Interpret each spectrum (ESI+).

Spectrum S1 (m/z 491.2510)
strong (>30%): 120.081 217.134 [C13H17N2O+] 227.103 [C10H15N2O4+] 229.119 [C10H17N2O4+] 245.129 [C14H17N2O2+] 344.182 [C15H26N3O6+ (C9H9NO lost)] 491.251 [precursor]
medium (5-30%): 102.055 [C4H8NO2+] 116.071 [C5H10NO2+] 129.102 130.050 [C5H8NO3+] 136.076 [C8H10NO+] 183.113 [C9H15N2O2+] 183.149 [C10H19N2O+] 199.108 [C9H15N2O3+] 201.124 [C9H17N2O3+] 211.144 [C11H19N2O2+] 213.124 [C10H17N2O3+] 229.155 [C11H21N2O3+] 233.129 [C13H17N2O2+] 247.129 [C10H19N2O5+] 261.123 [C14H17N2O3+] 263.139 [C14H19N2O3+] 281.150 [C14H21N2O4+] 326.171 [C15H24N3O5+ (C9H11NO2 lost)] 345.185 374.171 [C19H24N3O5+ (C5H11NO2 lost)] 378.203 [C19H28N3O5+ (C5H7NO2 lost)]
Result: Likely formula C24H34N4O7 ([M+H]+, ion C24H35N4O7+). It comes off at 175 s.

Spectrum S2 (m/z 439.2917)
strong (>30%): 183.149 [C10H19N2O+] 211.144 [C11H19N2O2+] 229.155 [C11H21N2O3+] 326.208 [C16H28N3O4+ (C6H11NO lost)]
medium (5-30%): 126.055 [C6H8NO2+] 327.211 439.292 [precursor]
weak (<5%): 184.153 195.113 212.148 230.158
Result: Likely formula C22H38N4O5 ([M+H]+, ion C22H39N4O5+). Class: Polypeptides. It comes off at 177 s.
Possible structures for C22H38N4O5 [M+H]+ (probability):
CC(C)CC(N)C(=O)N1CCCC1C(=O)N1CCCC1C(=O)NC(CC(C)C)C(=O)O (0.09)
CCC(C)C(N)C(=O)N1CCCC1C(=O)N1CCCC1C(=O)NC(CC(C)C)C(=O)O (in silico) (0.07)
CCC(C)C(NC(=O)C1CCCN1C(=O)C1CCCN1C(=O)C(N)CC(C)C)C(=O)O (in silico) (0.04)
CCC(C)C(N)C(=O)N1CCCC1C(=O)N1CCCC1C(=O)NC(C(=O)O)C(C)CC (in silico) (0.04)
none of these (0.76)

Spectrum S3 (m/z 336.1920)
strong (>30%): 120.081 143.118 [C7H15N2O+ (C10H11NO3 lost)] 166.086 [C9H12NO2+ (C8H14N2O2 lost)]
medium (5-30%): 171.113 [C8H15N2O2+ (C9H11NO2 lost)] 189.040
weak (<5%): 144.121 167.090 272.114
Result: Likely formula C17H25N3O4 ([M+H]+, ion C17H26N3O4+). It comes off at 179 s.
Possible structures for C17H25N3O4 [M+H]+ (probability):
Gly-Leu-Phe, CC(C)CC(NC(=O)CN)C(=O)NC(Cc1ccccc1)C(=O)O (0.16)
Leu-Gly-Phe, CC(C)CC(N)C(=O)NCC(=O)NC(Cc1ccccc1)C(=O)O (0.05)
Val-Ala-Phe, CC(NC(=O)C(N)C(C)C)C(=O)NC(Cc1ccccc1)C(=O)O (0.04)
none of these (0.75)

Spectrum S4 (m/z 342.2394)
strong (>30%): 229.155 [C11H21N2O3+ (C6H11NO lost)]
medium (5-30%): 183.149 [C10H19N2O+ (C7H13NO3 lost)] 211.144 [C11H19N2O2+ (C6H13NO2 lost)] 230.159 342.239 [precursor]
weak (<5%): 245.186
Result: diprotin A, CCC(C)C(N)C(=O)N1CCCC1C(=O)NC(C(=O)O)C(C)CC or a close isomer (C17H31N3O4, [M+H]+). Class: Carboxylic acids and derivatives. It comes off at 182 s.
Possible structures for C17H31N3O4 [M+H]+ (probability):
diprotin A, CCC(C)C(N)C(=O)N1CCCC1C(=O)NC(C(=O)O)C(C)CC (0.20)
Leu-Pro-Ile, CCC(C)C(NC(=O)C1CCCN1C(=O)C(N)CC(C)C)C(=O)O (0.07)
Ile-Pro-Leu, CCC(C)C(N)C(=O)N1CCCC1C(=O)NC(CC(C)C)C(=O)O (0.06)
Leu-Pro-Leu, CC(C)CC(N)C(=O)N1CCCC1C(=O)NC(CC(C)C)C(=O)O (0.05)
none of these (0.62)

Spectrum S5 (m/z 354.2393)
strong (>30%): 167.154 [C10H19N2+ (C8H13NO4 lost)] 195.149 [C11H19N2O+ (C7H13NO3 lost)] 223.144 [C12H19N2O2+ (C6H13NO2 lost)] 257.186 [C13H25N2O3+ (C5H7NO lost)]
medium (5-30%): 168.158 201.123 [C9H17N2O3+ (C9H15NO lost)] 224.148 354.239 [precursor]
weak (<5%): 196.153 229.155 258.190
Result: Likely formula C18H31N3O4 ([M+H]+, ion C18H32N3O4+). Class: Carboxylic acids and derivatives. It comes off at 182 s.

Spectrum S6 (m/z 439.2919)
strong (>30%): 183.149 [C10H19N2O+] 211.144 [C11H19N2O2+] 229.155 [C11H21N2O3+] 326.208 [C16H28N3O4+ (C6H11NO lost)]
medium (5-30%): 126.055 [C6H8NO2+] 327.211 439.292 [precursor]
weak (<5%): 116.071 [C5H10NO2+] 184.153 195.113 212.148 230.158 231.170
Result: Likely formula C22H38N4O5 ([M+H]+, ion C22H39N4O5+). Class: Polypeptides. It comes off at 183 s.
Possible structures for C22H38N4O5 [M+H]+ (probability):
CC(C)CC(N)C(=O)N1CCCC1C(=O)N1CCCC1C(=O)NC(CC(C)C)C(=O)O (0.09)
CCC(C)C(N)C(=O)N1CCCC1C(=O)N1CCCC1C(=O)NC(CC(C)C)C(=O)O (in silico) (0.07)
CCC(C)C(NC(=O)C1CCCN1C(=O)C1CCCN1C(=O)C(N)CC(C)C)C(=O)O (in silico) (0.04)
CCC(C)C(N)C(=O)N1CCCC1C(=O)N1CCCC1C(=O)NC(C(=O)O)C(C)CC (in silico) (0.04)
none of these (0.76)

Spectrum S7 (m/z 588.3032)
strong (>30%): 166.086 [C9H12NO2+] 169.134 [C9H17N2O+] 197.129 [C10H17N2O2+] 227.103 [C10H15N2O4+] 263.139 [C14H19N2O3+] 326.171 [C15H24N3O5+] 344.182 [C15H26N3O6+]
medium (5-30%): 120.081 129.102 199.108 [C9H15N2O3+] 209.092 [C10H13N2O3+] 217.134 [C13H17N2O+] 229.119 [C10H17N2O4+] 245.129 [C14H17N2O2+] 247.129 [C10H19N2O5+] 345.185 374.171 [C19H24N3O5+] 491.250 [C24H35N4O7+ (C5H7NO lost)]
weak (<5%): 110.071 181.097 201.124 228.107 243.134 245.114 264.142 327.174 392.181 [C19H26N3O6+ (C10H16N2O2 lost)] 588.303 [precursor]
Result: Likely formula C29H41N5O8 ([M+H]+, ion C29H42N5O8+). Class: Polypeptides. It comes off at 186 s.

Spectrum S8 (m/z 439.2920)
strong (>30%): 183.149 [C10H19N2O+] 211.144 [C11H19N2O2+] 229.155 [C11H21N2O3+] 326.208 [C16H28N3O4+ (C6H11NO lost)]
medium (5-30%): 120.081 126.055 [C6H8NO2+] 136.076 [C8H10NO+] 165.055 [C9H9O3+] 182.081 [C9H12NO3+] 231.113 [C13H15N2O2+] 327.211 439.292 [precursor]
weak (<5%): 184.153 195.113 212.148 230.158 279.145
Result: Likely formula C22H38N4O5 ([M+H]+, ion C22H39N4O5+). Class: Polypeptides. It comes off at 188 s.
Possible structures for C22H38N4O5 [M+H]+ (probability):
CC(C)CC(N)C(=O)N1CCCC1C(=O)N1CCCC1C(=O)NC(CC(C)C)C(=O)O (0.09)
CCC(C)C(N)C(=O)N1CCCC1C(=O)N1CCCC1C(=O)NC(CC(C)C)C(=O)O (in silico) (0.07)
CCC(C)C(NC(=O)C1CCCN1C(=O)C1CCCN1C(=O)C(N)CC(C)C)C(=O)O (in silico) (0.04)
CCC(C)C(N)C(=O)N1CCCC1C(=O)N1CCCC1C(=O)NC(C(=O)O)C(C)CC (in silico) (0.04)
none of these (0.76)

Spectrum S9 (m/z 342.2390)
strong (>30%): 229.155 [C11H21N2O3+ (C6H11NO lost)]
medium (5-30%): 183.149 [C10H19N2O+ (C7H13NO3 lost)] 211.144 [C11H19N2O2+ (C6H13NO2 lost)] 230.159 342.239 [precursor]
Result: diprotin A, CCC(C)C(N)C(=O)N1CCCC1C(=O)NC(C(=O)O)C(C)CC or a close isomer (C17H31N3O4, [M+H]+). Class: Carboxylic acids and derivatives. It comes off at 190 s.
Possible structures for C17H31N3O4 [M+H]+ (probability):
diprotin A, CCC(C)C(N)C(=O)N1CCCC1C(=O)NC(C(=O)O)C(C)CC (0.20)
Leu-Pro-Ile, CCC(C)C(NC(=O)C1CCCN1C(=O)C(N)CC(C)C)C(=O)O (0.07)
Ile-Pro-Leu, CCC(C)C(N)C(=O)N1CCCC1C(=O)NC(CC(C)C)C(=O)O (0.06)
Leu-Pro-Leu, CC(C)CC(N)C(=O)N1CCCC1C(=O)NC(CC(C)C)C(=O)O (0.05)
none of these (0.62)

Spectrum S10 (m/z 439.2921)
strong (>30%): 183.149 [C10H19N2O+] 211.144 [C11H19N2O2+] 229.155 [C11H21N2O3+] 326.208 [C16H28N3O4+ (C6H11NO lost)]
medium (5-30%): 126.055 [C6H8NO2+] 327.211 439.292 [precursor]
weak (<5%): 184.153 195.113 212.148 230.158 279.146
Result: Likely formula C22H38N4O5 ([M+H]+, ion C22H39N4O5+). Class: Polypeptides. It comes off at 193 s.
Possible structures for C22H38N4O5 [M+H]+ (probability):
CC(C)CC(N)C(=O)N1CCCC1C(=O)N1CCCC1C(=O)NC(CC(C)C)C(=O)O (0.09)
CCC(C)C(N)C(=O)N1CCCC1C(=O)N1CCCC1C(=O)NC(CC(C)C)C(=O)O (in silico) (0.07)
CCC(C)C(NC(=O)C1CCCN1C(=O)C1CCCN1C(=O)C(N)CC(C)C)C(=O)O (in silico) (0.04)
CCC(C)C(N)C(=O)N1CCCC1C(=O)N1CCCC1C(=O)NC(C(=O)O)C(C)CC (in silico) (0.04)
none of these (0.76)

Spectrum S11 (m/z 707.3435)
strong (>30%): 213.124 [C10H17N2O3+] 348.159
medium (5-30%): 116.071 [C5H10NO2+] 217.134 [C13H17N2O+] 245.129 [C14H17N2O2+] 267.116 295.111 360.192 422.175 [C20H28N3O5S+]
weak (<5%): 120.048 120.081 173.129 201.124 [C9H17N2O3+] 214.127 275.106 284.161 349.162 404.164 467.232 477.217 495.228 519.226
Result: Likely formula C33H50N6O9S ([M+H]+, ion C33H51N6O9S+). Class: Polypeptides. It comes off at 200 s.
Possible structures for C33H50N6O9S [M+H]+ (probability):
CC(C)C(NC(=O)C(N)C(C)O)C(=O)NC(CCS(C)=O)C(=O)NC(Cc1ccccc1)C(=O)N1CCCC1C(=O)N1CCCC1C(=O)O (in silico) (0.11)
none of these (0.89)

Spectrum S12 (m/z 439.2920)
strong (>30%): 229.155 [C11H21N2O3+]
medium (5-30%): 183.149 [C10H19N2O+] 211.144 [C11H19N2O2+] 215.139 [C10H19N2O3+] 230.159 326.208 [C16H28N3O4+ (C6H11NO lost)]
weak (<5%): 187.087 197.165 246.124
Result: Likely formula C22H38N4O5 ([M+H]+, ion C22H39N4O5+). Class: Polypeptides. It comes off at 204 s.
Possible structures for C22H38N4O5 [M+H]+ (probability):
CC(C)CC(N)C(=O)N1CCCC1C(=O)N1CCCC1C(=O)NC(CC(C)C)C(=O)O (0.13)
CCC(C)C(N)C(=O)N1CCCC1C(=O)N1CCCC1C(=O)NC(CC(C)C)C(=O)O (in silico) (0.06)
CCC(C)C(N)C(=O)N1CCCC1C(=O)N1CCCC1C(=O)NC(C(=O)O)C(C)CC (in silico) (0.05)
CCC(C)C(NC(=O)C1CCCN1C(=O)C1CCCN1C(=O)C(N)CC(C)C)C(=O)O (in silico) (0.04)
none of these (0.72)

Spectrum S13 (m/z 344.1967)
strong (>30%): 158.097 [C11H12N+ (C8H14N2O3 lost)]
medium (5-30%): 141.102 [C7H13N2O+] 168.081 [C12H10N+ (C7H16N2O3 lost)] 170.097 [C12H12N+ (C7H14N2O3 lost)] 184.076 [C12H10NO+ (C7H16N2O2 lost)] 185.108 [C12H13N2+ (C7H13NO3 lost)] 187.123 [C12H15N2+ (C7H11NO3 lost)] 196.076 [C13H10NO+ (C6H16N2O2 lost)] 327.171 [C19H23N2O3+ (NH3 lost)] 344.197 [precursor]
weak (<5%): 120.081 132.102 [C6H14NO2+] 144.081 156.081 159.100 170.060 187.108 [C8H15N2O3+ (C11H11N lost)] 211.144 301.155 [C17H21N2O3+ (C2H5N lost)]
Result: Likely formula C19H25N3O3 ([M+H]+, ion C19H26N3O3+). Class: Carboxylic acids and derivatives. It comes off at 209 s.
Possible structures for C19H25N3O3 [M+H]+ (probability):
CCC(C)C(NC(=O)C1Cc2c([nH]c3ccccc23)C(C)N1)C(=O)O (in silico) (0.11)
CC(C)CC(NC(=O)C1Cc2c([nH]c3ccccc23)C(C)N1)C(=O)O (in silico) (0.03)
none of these (0.86)

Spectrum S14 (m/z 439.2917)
strong (>30%): 229.155 [C11H21N2O3+] 326.208 [C16H28N3O4+ (C6H11NO lost)]
medium (5-30%): 183.149 [C10H19N2O+] 211.144 [C11H19N2O2+] 230.158
weak (<5%): 116.071 120.081 126.055 129.102 184.153 308.197 [C16H26N3O3+ (C6H13NO2 lost)] 327.211 393.286 398.169 439.292 [precursor]
Result: Likely formula C22H38N4O5 ([M+H]+, ion C22H39N4O5+). Class: Polypeptides. It comes off at 220 s.
Possible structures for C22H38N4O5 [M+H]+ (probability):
CC(C)CC(N)C(=O)N1CCCC1C(=O)N1CCCC1C(=O)NC(CC(C)C)C(=O)O (0.09)
CCC(C)C(N)C(=O)N1CCCC1C(=O)N1CCCC1C(=O)NC(CC(C)C)C(=O)O (in silico) (0.07)
CCC(C)C(NC(=O)C1CCCN1C(=O)C1CCCN1C(=O)C(N)CC(C)C)C(=O)O (in silico) (0.04)
CCC(C)C(N)C(=O)N1CCCC1C(=O)N1CCCC1C(=O)NC(C(=O)O)C(C)CC (in silico) (0.04)
none of these (0.76)

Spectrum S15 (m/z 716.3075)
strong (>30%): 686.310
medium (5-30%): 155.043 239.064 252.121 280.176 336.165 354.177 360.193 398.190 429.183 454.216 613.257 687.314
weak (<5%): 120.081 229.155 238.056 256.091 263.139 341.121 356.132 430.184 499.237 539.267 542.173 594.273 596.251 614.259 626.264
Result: Unknown. It comes off at 223 s.

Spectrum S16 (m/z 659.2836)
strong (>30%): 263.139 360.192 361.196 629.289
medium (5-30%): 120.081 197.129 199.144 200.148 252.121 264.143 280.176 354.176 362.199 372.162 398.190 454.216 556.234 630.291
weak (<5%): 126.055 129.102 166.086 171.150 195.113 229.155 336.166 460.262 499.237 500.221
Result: Unknown. It comes off at 225 s.

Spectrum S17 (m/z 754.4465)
strong (>30%): 263.139 [C14H19N2O3+] 296.197 [C15H26N3O3+] 360.192
medium (5-30%): 169.134 [C9H17N2O+] 197.128 [C10H17N2O2+] 361.195 367.271 395.266 754.447 [precursor]
weak (<5%): 126.055 195.113 213.124 297.201 393.250 [C20H33N4O4+] 459.262 492.318 641.363
Result: The ion is C39H60N7O8+. Class: Polypeptides. It comes off at 230 s.

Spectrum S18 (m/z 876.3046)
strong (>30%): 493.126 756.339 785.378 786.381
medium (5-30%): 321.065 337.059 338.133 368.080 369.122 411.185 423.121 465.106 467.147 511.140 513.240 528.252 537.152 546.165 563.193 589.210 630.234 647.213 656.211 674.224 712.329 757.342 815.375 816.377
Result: Unknown. It comes off at 235 s.

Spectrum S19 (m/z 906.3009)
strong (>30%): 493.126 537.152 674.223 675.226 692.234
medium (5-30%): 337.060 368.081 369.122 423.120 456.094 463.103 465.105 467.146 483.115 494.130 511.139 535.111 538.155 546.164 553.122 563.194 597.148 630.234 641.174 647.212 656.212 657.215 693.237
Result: No confident match or formula. It comes off at 236 s.

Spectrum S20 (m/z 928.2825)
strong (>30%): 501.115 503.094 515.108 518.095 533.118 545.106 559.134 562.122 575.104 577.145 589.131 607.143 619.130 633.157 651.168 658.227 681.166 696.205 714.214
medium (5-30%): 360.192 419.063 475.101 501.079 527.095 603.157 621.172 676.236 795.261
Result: Unknown. It comes off at 237 s.

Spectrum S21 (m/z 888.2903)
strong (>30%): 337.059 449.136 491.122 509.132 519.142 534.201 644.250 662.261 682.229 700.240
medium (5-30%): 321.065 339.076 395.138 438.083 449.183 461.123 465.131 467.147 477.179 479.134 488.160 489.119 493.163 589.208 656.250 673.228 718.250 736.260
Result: Unassigned. It comes off at 241 s.

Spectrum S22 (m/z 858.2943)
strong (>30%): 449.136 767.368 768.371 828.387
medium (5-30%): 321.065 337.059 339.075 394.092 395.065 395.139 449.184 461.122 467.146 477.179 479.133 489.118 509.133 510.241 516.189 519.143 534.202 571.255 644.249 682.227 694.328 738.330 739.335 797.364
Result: Unassigned. It comes off at 242 s.

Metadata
Sample origin: Paraburkholderia sp. GV068
Mass spectrometer: Q Exactive
Strain: Paraburkholderia sp. GV068
Method: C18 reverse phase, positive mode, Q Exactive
Extract: methanol-water (1:1)
Medium: R2A
Material: culture supernatant
Study: Populus trees 153 microbial isolates
MassIVE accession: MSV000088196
